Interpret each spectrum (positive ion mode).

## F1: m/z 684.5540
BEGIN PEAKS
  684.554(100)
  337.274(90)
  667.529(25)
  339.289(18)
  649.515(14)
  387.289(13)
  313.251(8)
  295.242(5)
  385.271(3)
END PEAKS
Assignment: DG 18:2_22:5, C43H70O5, [M+NH4]+; diacylglycerol by its class-specific fragments. Eluted at 7.5 min.
Peaks:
  295.242 = C22H31+
  313.251 = C22H33O+
  337.274 = C21H37O3+
  339.289 = C21H39O3+
  387.289 = C25H39O3+
  649.515 = C43H69O4+ (loss of H2O + NH3)
  667.529 = C43H71O5+ (loss of NH3)
  684.554 = C43H74NO5+ precursor

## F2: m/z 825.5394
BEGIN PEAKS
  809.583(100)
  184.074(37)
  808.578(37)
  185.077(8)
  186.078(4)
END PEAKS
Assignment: Unassigned. Eluted at 6.2 min.

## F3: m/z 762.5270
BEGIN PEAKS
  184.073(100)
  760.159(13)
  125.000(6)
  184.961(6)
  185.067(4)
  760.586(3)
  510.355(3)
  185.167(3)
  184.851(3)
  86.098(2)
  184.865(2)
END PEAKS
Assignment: The ion is C40H77NO10P+. Class: Glycerophospholipids. (p = 0.99). Eluted at 7.3 min.
Peaks:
  125.000 = C2H6O4P+
  184.073 = C5H15NO4P+

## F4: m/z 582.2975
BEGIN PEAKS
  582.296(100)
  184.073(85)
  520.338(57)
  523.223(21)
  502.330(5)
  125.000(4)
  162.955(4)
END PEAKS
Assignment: Lipid LPC 20:4 (C28H50NO7P, [M+K]+); chains and positions are not fixed. Another ion of the same compound would help confirm this. (p = 0.92). Eluted at 1.2 min.
Peaks:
  162.955 = C2H5KO4P+
  502.330 = C28H49KNO4+ (loss of HPO3)
  523.223 = C25H41KO7P+ (loss of C3H9N)
  582.296 = C28H50KNO7P+ precursor

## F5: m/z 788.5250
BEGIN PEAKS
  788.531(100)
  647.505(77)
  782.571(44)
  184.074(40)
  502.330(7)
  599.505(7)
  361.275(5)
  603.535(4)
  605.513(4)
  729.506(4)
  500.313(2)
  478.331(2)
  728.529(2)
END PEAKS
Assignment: The ion is C45H75NO8P+. Class: Glycerophospholipids. (p = 0.97). Eluted at 6.1 min.
Peaks:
  184.074 = C5H15NO4P+
  361.275 = C23H37O3+
  502.330 = C26H49NO6P+
  599.505 = C39H67O4+
  603.535 = C39H71O4+
  605.513 = C38H69O5+
  647.505 = C43H67O4+
  788.531 = C45H75NO8P+ precursor

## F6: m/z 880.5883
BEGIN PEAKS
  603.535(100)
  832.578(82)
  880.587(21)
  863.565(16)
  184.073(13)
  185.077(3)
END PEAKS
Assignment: The ion is C45H87NO13P+. (p = 1.00). Eluted at 5.9 min.
Peaks:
  184.073 = C5H15NO4P+
  603.535 = C39H71O4+
  863.565 = C45H84O13P+ (loss of NH3)
  880.587 = C45H87NO13P+ precursor

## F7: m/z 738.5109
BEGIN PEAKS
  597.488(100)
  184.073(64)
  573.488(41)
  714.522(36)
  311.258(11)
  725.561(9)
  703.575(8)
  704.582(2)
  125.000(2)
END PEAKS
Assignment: The ion is C41H73NO8P+. Class: Glycerophospholipids. (p = 0.98). Eluted at 5.9 min.
Peaks:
  184.073 = C5H15NO4P+
  311.258 = C19H35O3+
  573.488 = C37H65O4+
  597.488 = C39H65O4+

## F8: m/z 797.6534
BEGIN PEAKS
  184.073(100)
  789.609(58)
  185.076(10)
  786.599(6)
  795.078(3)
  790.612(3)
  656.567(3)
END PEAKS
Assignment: The ion is C46H90N2O6P+. Class: Sphingolipids. (p = 0.93). Eluted at 7.1 min.
Peaks:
  184.073 = C5H15NO4P+

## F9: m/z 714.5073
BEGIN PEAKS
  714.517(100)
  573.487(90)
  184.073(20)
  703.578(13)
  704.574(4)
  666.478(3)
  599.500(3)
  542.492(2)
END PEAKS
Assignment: Formula only (level 4): ion C39H73NO8P+; adduct uncertain. Eluted at 5.9 min.
Peaks:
  184.073 = C5H15NO4P+
  573.487 = C37H65O4+

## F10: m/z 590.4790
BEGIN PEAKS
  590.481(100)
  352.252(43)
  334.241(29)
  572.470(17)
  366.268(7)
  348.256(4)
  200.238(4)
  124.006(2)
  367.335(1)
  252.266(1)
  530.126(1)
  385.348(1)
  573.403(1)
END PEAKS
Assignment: Ion C33H68NO5S+, likely [M+H]+ of C33H67NO5S; structure open. (p = 0.97). Eluted at 5.0 min.
Chance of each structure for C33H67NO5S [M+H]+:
  2-(hexadecanoylamino)-3-hydroxyheptadecane-1-sulfonic acid, CCCCCCCCCCCCCCCC(=O)NC(CS(=O)(=O)O)C(O)CCCCCCCCCCCCCC, p=0.46
  CC(C)CCCCCCCCCCCCC(=O)NC(CS(=O)(=O)O)C(O)CCCCCCCCCCCC(C)C (in silico), p=0.04
  something else, p=0.50
Peaks:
  124.006 = C2H6NO3S+
  200.238 = C13H30N+
  334.241 = C17H36NO3S+
  348.256 = C18H38NO3S+
  352.252 = C17H38NO4S+
  366.268 = C18H40NO4S+
  572.470 = C33H66NO4S+ (loss of H2O)
  590.481 = C33H68NO5S+ precursor

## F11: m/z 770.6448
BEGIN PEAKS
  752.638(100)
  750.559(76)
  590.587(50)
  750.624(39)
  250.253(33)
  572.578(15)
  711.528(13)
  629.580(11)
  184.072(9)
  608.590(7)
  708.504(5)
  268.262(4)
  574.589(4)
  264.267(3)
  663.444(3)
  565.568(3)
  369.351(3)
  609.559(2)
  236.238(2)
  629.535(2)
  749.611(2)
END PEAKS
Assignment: Ion C45H88NO8+, likely [M+H]+ of C45H87NO8; structure open. (p = 0.98). Eluted at 7.7 min.
Peaks:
  250.253 = C17H32N+
  572.578 = C39H74NO+
  590.587 = C39H76NO2+
  752.638 = C45H86NO7+ (loss of H2O)

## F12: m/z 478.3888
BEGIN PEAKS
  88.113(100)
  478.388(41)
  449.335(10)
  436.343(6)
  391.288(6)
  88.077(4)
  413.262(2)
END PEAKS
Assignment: Ion formula probably C29H52NO4+. (p = 0.59). Eluted at 3.9 min.
Peaks:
  88.077 = C4H10NO+
  88.113 = C5H14N+
  391.288 = C24H39O4+ (loss of C5H13N)
  436.343 = C26H46NO4+ (loss of C3H6)
  478.388 = C29H52NO4+ precursor

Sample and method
Organism: Mus musculus
Preparation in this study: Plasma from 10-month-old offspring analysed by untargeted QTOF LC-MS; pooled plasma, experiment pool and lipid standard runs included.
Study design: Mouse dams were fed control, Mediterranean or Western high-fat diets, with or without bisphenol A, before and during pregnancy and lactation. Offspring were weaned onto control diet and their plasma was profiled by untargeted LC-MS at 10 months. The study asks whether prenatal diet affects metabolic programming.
Time: 10 months
Material: plasma
Treatment: maternal Western diet plus BPA
Title: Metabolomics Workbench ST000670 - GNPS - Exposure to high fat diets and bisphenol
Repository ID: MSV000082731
